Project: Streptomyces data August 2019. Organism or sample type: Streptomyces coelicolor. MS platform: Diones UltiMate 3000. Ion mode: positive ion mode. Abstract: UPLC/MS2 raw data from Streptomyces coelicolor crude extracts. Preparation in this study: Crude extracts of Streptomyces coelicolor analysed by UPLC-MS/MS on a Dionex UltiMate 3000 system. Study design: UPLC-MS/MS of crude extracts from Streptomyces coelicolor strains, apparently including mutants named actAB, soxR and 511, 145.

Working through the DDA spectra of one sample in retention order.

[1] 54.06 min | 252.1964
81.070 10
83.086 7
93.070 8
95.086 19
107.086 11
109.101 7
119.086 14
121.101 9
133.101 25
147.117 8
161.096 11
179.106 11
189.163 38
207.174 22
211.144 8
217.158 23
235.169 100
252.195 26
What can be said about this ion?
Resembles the [M+NH4]+ spectrum of ilicic acid (C=C(C(=O)O)C1CCC2(C)CCCC(C)(O)C2C1, m/z 270.2064); the precursor differs by -H2O. (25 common, 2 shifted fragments) That gives C15H26NO2+. The link is tentative.

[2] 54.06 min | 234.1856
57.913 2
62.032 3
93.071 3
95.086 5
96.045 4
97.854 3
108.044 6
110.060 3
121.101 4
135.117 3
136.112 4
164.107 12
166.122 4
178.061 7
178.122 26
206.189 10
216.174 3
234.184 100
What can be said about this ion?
Main product ions: 178.122 C11H16NO+, 164.107 C10H14NO+. The ion is C15H24NO+.

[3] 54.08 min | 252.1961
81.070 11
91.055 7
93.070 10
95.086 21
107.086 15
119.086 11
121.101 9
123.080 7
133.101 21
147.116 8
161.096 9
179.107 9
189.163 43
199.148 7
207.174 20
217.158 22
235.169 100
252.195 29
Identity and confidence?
Fragments: 235.169 C15H23O2+, 189.163 C14H21+. The ion is C15H26NO2+.

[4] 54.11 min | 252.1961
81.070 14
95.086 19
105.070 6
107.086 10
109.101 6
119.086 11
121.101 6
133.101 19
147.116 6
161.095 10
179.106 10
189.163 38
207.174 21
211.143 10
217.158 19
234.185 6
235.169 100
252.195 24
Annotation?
Main product ions: 235.169 C15H23O2+, 217.158 C15H21O+, 207.174 C14H23O+, 189.163 C14H21+. The ion is C15H26NO2+.

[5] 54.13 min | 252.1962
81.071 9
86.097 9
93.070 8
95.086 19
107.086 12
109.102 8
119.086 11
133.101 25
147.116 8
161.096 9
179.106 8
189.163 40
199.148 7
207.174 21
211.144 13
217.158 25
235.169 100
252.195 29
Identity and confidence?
The ion is C15H26NO2+.

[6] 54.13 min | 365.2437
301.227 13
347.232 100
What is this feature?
Likely formula C20H32N2O4 ([M+H]+, ion C20H33N2O4+).
Structure candidates for C20H32N2O4 [M+H]+, most likely first: 0.07 O=C(O)C1CC(C2CC(C(=O)O)C3CCCCC3N2)NC2CCCCC21 | 0.04 O=C(O)CCCCCCCCCCCCCC(=O)Nc1ncccc1O (in silico) | 0.89 other

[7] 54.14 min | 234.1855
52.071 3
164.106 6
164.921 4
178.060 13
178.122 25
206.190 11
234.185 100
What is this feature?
The ion is C15H24NO+.

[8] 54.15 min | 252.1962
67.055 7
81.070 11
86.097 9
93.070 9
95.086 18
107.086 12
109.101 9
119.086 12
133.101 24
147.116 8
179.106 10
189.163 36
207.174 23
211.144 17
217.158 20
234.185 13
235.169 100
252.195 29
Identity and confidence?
Fragments: 235.169 C15H23O2+, 189.163 C14H21+, 133.101 C10H13+. The ion is C15H26NO2+.

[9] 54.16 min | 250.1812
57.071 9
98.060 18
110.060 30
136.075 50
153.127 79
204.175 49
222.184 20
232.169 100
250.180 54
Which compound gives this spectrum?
Likely formula C15H23NO2 ([M+H]+, ion C15H24NO2+).
Structure candidates for C15H23NO2 [M+H]+, most likely first: 0.18 4-(4,8-dimethyl-6-oxonon-4-enyl)-1,2-dihydropyrrol-5-one, CC(=CC(=O)CC(C)C)CCCC1=CCNC1=O | 0.18 CCCCCC(O)C=CCNc1ccc(O)cc1 | 0.64 other

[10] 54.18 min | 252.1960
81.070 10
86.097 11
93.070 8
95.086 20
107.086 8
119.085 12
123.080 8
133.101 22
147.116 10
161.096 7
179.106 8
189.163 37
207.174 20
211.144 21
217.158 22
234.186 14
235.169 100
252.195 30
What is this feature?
The ion is C15H26NO2+.

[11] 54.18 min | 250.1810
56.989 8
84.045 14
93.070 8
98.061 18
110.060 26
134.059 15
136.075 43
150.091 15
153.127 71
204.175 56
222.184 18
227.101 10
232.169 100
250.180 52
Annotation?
Likely formula C15H23NO2 ([M+H]+, ion C15H24NO2+).
Structure candidates for C15H23NO2 [M+H]+, most likely first: 0.18 4-(4,8-dimethyl-6-oxonon-4-enyl)-1,2-dihydropyrrol-5-one, CC(=CC(=O)CC(C)C)CCCC1=CCNC1=O | 0.18 CCCCCC(O)C=CCNc1ccc(O)cc1 | 0.64 other

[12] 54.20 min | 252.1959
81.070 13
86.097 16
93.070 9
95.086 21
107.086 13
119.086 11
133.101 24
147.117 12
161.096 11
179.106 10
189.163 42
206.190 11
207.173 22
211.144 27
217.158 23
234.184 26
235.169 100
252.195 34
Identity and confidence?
Assigned ions: 235.169 C15H23O2+, 189.163 C14H21+. The ion is C15H26NO2+.

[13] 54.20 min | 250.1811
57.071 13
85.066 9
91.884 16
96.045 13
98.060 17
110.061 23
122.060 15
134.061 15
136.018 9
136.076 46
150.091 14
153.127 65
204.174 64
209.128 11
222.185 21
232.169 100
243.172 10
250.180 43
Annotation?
Likely formula C15H23NO2 ([M+H]+, ion C15H24NO2+).
Structure candidates for C15H23NO2 [M+H]+, most likely first: 0.18 4-(4,8-dimethyl-6-oxonon-4-enyl)-1,2-dihydropyrrol-5-one, CC(=CC(=O)CC(C)C)CCCC1=CCNC1=O | 0.18 CCCCCC(O)C=CCNc1ccc(O)cc1 | 0.64 other

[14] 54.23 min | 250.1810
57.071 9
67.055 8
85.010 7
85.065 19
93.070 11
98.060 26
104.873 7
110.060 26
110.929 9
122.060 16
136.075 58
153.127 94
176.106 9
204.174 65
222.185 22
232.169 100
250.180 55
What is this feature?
Fragment formulas: 232.169 C15H22NO+, 204.174 C14H22N+, 153.127 C10H17O+, 136.075 C8H10NO+, 110.060 C6H8NO+, 98.060 C5H8NO+. Likely formula C15H23NO2 ([M+H]+, ion C15H24NO2+).
Structure candidates for C15H23NO2 [M+H]+, most likely first: 0.18 4-(4,8-dimethyl-6-oxonon-4-enyl)-1,2-dihydropyrrol-5-one, CC(=CC(=O)CC(C)C)CCCC1=CCNC1=O | 0.18 CCCCCC(O)C=CCNc1ccc(O)cc1 | 0.64 other

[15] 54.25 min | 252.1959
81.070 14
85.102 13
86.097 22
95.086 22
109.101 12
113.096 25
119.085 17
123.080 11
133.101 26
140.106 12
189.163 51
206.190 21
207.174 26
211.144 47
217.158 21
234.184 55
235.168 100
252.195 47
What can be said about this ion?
Main product ions: 235.168 C15H23O2+, 234.184 C15H24NO+. The ion is C15H26NO2+.

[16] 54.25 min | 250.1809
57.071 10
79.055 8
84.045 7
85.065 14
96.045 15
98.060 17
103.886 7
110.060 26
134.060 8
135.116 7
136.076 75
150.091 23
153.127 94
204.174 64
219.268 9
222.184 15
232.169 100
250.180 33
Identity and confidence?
Likely formula C15H23NO2 ([M+H]+, ion C15H24NO2+).
Structure candidates for C15H23NO2 [M+H]+, most likely first: 0.18 4-(4,8-dimethyl-6-oxonon-4-enyl)-1,2-dihydropyrrol-5-one, CC(=CC(=O)CC(C)C)CCCC1=CCNC1=O | 0.18 CCCCCC(O)C=CCNc1ccc(O)cc1 | 0.64 other

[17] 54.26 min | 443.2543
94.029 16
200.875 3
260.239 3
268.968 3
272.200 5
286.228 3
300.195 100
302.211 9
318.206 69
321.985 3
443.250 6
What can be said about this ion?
The ion is C25H35N2O5+.

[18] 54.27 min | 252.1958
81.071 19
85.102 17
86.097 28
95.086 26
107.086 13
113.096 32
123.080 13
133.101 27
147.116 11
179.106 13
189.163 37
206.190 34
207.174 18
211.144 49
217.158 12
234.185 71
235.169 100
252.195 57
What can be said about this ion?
Peaks explained: 235.169 C15H23O2+, 234.185 C15H24NO+, 206.190 C14H24N+, 189.163 C14H21+. The ion is C15H26NO2+.

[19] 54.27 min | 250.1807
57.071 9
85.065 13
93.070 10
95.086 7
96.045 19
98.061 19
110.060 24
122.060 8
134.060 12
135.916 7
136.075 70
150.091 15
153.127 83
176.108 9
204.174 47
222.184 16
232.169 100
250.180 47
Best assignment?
Likely formula C15H23NO2 ([M+H]+, ion C15H24NO2+).
Structure candidates for C15H23NO2 [M+H]+, most likely first: 0.18 4-(4,8-dimethyl-6-oxonon-4-enyl)-1,2-dihydropyrrol-5-one, CC(=CC(=O)CC(C)C)CCCC1=CCNC1=O | 0.18 CCCCCC(O)C=CCNc1ccc(O)cc1 | 0.64 other

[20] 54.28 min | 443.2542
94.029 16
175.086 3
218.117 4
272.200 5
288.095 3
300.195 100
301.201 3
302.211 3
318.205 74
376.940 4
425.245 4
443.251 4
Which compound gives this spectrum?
Fragments: 318.205 C19H28NO3+, 300.195 C19H26NO2+, 94.029 C5H4NO+. The ion is C25H35N2O5+.

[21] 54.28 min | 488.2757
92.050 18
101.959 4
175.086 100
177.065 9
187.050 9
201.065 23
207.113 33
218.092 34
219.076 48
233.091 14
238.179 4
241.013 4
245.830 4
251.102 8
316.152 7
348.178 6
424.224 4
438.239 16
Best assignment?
Unknown.

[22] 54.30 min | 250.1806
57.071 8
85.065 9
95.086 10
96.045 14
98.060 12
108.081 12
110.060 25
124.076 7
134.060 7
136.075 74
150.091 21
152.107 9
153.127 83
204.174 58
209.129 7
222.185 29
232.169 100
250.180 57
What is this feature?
Main product ions: 232.169 C15H22NO+, 222.185 C14H24NO+, 204.174 C14H22N+, 153.127 C10H17O+, 136.075 C8H10NO+, 110.060 C6H8NO+. Likely formula C15H23NO2 ([M+H]+, ion C15H24NO2+).
Structure candidates for C15H23NO2 [M+H]+, most likely first: 0.18 4-(4,8-dimethyl-6-oxonon-4-enyl)-1,2-dihydropyrrol-5-one, CC(=CC(=O)CC(C)C)CCCC1=CCNC1=O | 0.18 CCCCCC(O)C=CCNc1ccc(O)cc1 | 0.64 other

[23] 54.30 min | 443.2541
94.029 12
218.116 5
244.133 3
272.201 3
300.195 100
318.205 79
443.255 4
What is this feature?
Assigned ions: 318.205 C19H28NO3+, 300.195 C19H26NO2+, 94.029 C5H4NO+. The ion is C25H35N2O5+.

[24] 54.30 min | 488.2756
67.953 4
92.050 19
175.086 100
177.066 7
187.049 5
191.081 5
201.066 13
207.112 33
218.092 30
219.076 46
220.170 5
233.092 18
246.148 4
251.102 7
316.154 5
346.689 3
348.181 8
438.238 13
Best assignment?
No annotation.

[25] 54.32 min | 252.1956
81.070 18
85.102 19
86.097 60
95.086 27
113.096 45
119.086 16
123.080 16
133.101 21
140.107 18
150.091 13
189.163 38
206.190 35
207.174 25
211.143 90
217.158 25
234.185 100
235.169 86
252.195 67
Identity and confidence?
The ion is C15H26NO2+.

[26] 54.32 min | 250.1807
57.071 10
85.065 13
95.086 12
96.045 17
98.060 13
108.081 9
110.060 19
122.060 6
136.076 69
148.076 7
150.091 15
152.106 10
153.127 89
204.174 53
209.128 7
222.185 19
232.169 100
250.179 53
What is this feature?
Main product ions: 232.169 C15H22NO+, 204.174 C14H22N+, 153.127 C10H17O+, 136.076 C8H10NO+. Likely formula C15H23NO2 ([M+H]+, ion C15H24NO2+).
Structure candidates for C15H23NO2 [M+H]+, most likely first: 0.18 4-(4,8-dimethyl-6-oxonon-4-enyl)-1,2-dihydropyrrol-5-one, CC(=CC(=O)CC(C)C)CCCC1=CCNC1=O | 0.18 CCCCCC(O)C=CCNc1ccc(O)cc1 | 0.64 other

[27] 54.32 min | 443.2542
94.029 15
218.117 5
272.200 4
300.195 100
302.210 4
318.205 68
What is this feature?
The ion is C25H35N2O5+.

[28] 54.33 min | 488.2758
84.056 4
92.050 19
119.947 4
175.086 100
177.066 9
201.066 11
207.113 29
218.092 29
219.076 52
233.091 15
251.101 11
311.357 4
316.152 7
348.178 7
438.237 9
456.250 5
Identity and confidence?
Unknown.

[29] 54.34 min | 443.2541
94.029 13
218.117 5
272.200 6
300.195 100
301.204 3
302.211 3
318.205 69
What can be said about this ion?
The ion is C25H35N2O5+.
